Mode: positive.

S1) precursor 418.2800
x=211.1693 y=100 C13H23O2+
x=135.1168 y=72 C10H15+
x=193.1588 y=67 C13H21O+
x=330.1095 y=59
x=109.1012 y=42 C8H13+
x=167.0704 y=38 C9H11O3+
x=175.1483 y=38 C13H19+
x=315.0857 y=31
x=119.0855 y=29 C9H11+
x=205.0859 y=21 C12H13O3+
x=133.1011 y=17
x=173.0601 y=17 C11H9O2+
x=217.0863 y=16 C13H13O3+
x=95.0857 y=13 C7H11+
x=99.0441 y=13 C5H7O2+
x=109.0648 y=11 C7H9O+
x=121.1010 y=11
x=107.0856 y=11 C8H11+
x=123.0802 y=10
x=137.0960 y=10 C9H13O+
x=161.0595 y=10 C10H9O2+
x=383.1487 y=9
x=125.0961 y=9
x=247.0970 y=8
x=351.1243 y=8
x=93.0699 y=8 C7H9+
x=153.0909 y=8 C9H13O2+
x=249.1120 y=7
What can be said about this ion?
C21H40NO7+; most likely C21H36O7 as [M+NH4]+. No structure assigned. Estimated probability 0.96. It comes off at 2.7 min.

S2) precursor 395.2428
x=395.2427 y=100 C22H35O6+ precursor
x=125.0961 y=29
x=99.0440 y=20 C5H7O2+
x=127.1119 y=17 C8H15O+
x=109.0648 y=16 C7H9O+
x=107.0856 y=16 C8H11+
x=377.2328 y=15 C22H33O5+ loss of H2O
x=95.0856 y=14 C7H11+
x=127.0755 y=13 C7H11O2+
x=123.0805 y=13
x=121.1011 y=13
x=155.1068 y=12 C9H15O2+
x=93.0698 y=12 C7H9+
x=133.1012 y=11
x=153.0912 y=11 C9H13O2+
x=149.0961 y=11 C10H13O+
x=119.0855 y=11 C9H11+
x=135.0806 y=10
x=85.0649 y=10 C5H9O+
x=165.1279 y=10 C11H17O+
x=109.1013 y=10 C8H13+
x=359.1727 y=10
x=81.0700 y=10 C6H9+
x=245.1376 y=10 C12H21O5+
x=95.0493 y=9 C6H7O+
x=83.0493 y=9 C5H7O+
x=227.1272 y=9 C12H19O4+
x=71.0494 y=9 C4H7O+
Best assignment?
Tentative composition C22H35O6+. Estimated probability 0.67. It comes off at 3.2 min.

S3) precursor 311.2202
x=275.2004 y=100 C18H27O2+ loss of 2 H2O
x=99.0441 y=90
x=293.2105 y=66 C18H29O3+ loss of H2O
x=107.0856 y=62 C8H11+
x=93.0700 y=56 C7H9+
x=311.2196 y=54 C18H31O4+ precursor
x=95.0856 y=54 C7H11+
x=123.0805 y=51
x=81.0701 y=50 C6H9+
x=137.0598 y=48
x=109.1012 y=47 C8H13+
x=125.0962 y=47
x=121.1013 y=45
x=149.0962 y=40 C10H13O+
x=71.0495 y=37
x=119.0855 y=36 C9H11+
x=107.0492 y=36
x=133.1013 y=34
x=105.0699 y=34 C8H9+
x=67.0546 y=33 C5H7+
x=163.0712 y=32
x=127.1119 y=30
x=99.0806 y=30
x=162.0664 y=29
x=236.0791 y=28
x=135.0804 y=27
x=133.0651 y=27
x=135.1168 y=26 C10H15+
Best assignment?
Level 3: C18H32O5 | [M+H-H2O]+ | FA 18:2;O3 or isomer. It comes off at 4.5 min.

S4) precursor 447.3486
x=95.0856 y=100 C7H11+
x=81.0700 y=89 C6H9+
x=107.0855 y=68 C8H11+
x=109.1012 y=63 C8H13+
x=69.0702 y=57 C5H9+
x=121.1010 y=52
x=83.0856 y=52 C6H11+
x=71.0859 y=50
x=135.1168 y=50 C10H15+
x=133.1010 y=48
x=57.0704 y=46 C4H9+
x=93.0700 y=44 C7H9+
x=143.0703 y=42
x=429.3421 y=40
x=97.0649 y=40 C6H9O+
x=105.0700 y=39 C8H9+
x=97.1012 y=38 C7H13+
x=147.1168 y=37 C11H15+
x=125.0962 y=34
x=145.1012 y=34 C11H13+
x=149.1328 y=33 C11H17+
x=119.0855 y=32 C9H11+
x=123.1169 y=32 C9H15+
x=159.1169 y=32 C12H15+
x=161.1326 y=31 C12H17+
x=123.0802 y=30
x=67.0545 y=30 C5H7+
x=95.0494 y=29
What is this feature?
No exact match. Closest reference: Ergosterol peroxide, CC(C)C(C)C=CC(C)C1CCC2C1(C)CCC1C23C=CC2(CC(O)CCC12C)OO3 ([M+H]+ 429.3363), shifted by +18.0106 (+H2O). That gives C28H47O4+. Treat the relationship as a lead only. It comes off at 5.4 min.

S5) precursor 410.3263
x=95.0856 y=100 C7H11+
x=81.0701 y=99 C6H9+
x=121.1012 y=64
x=109.1012 y=64 C8H13+
x=93.0699 y=48 C7H9+
x=69.0702 y=47 C5H9+
x=83.0857 y=47 C6H11+
x=57.0704 y=44 C4H9+
x=97.1012 y=40 C7H13+
x=71.0859 y=40 C5H11+
x=139.1118 y=38 C9H15O+
x=123.1168 y=37 C9H15+
x=347.2950 y=35 C23H39O2+ loss of CH5NO2
x=107.0856 y=34 C8H11+
x=357.2786 y=33 C24H37O2+ loss of 2 H2O + NH3
x=67.0546 y=33 C5H7+
x=127.0753 y=31 C7H11O2+
x=410.3279 y=29 C24H44NO4+ precursor
x=135.1169 y=28 C10H15+
x=375.2882 y=27 C24H39O3+ loss of H2O + NH3
x=133.1012 y=26
x=109.0648 y=26 C7H9O+
x=97.0648 y=24 C6H9O+
x=149.1324 y=23 C11H17+
x=111.0806 y=22 C7H11O+
x=85.1013 y=21 C6H13+
x=147.1168 y=21 C11H15+
x=85.0648 y=20 C5H9O+
Best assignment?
C24H44NO4+; most likely C24H40O4 as [M+NH4]+. No structure assigned. Estimated probability 0.96. It comes off at 5.6 min.

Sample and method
Source: Homo sapiens
MS platform: Q Exactive
Method: C18 positive ESI, Q Exactive
Clinical group: healthy
Extract: ethanol-water (9:1)
Material: anal region
Data set: Amerindians UrbanizationGradient
Keywords: feces, urine, skin, urban
MassIVE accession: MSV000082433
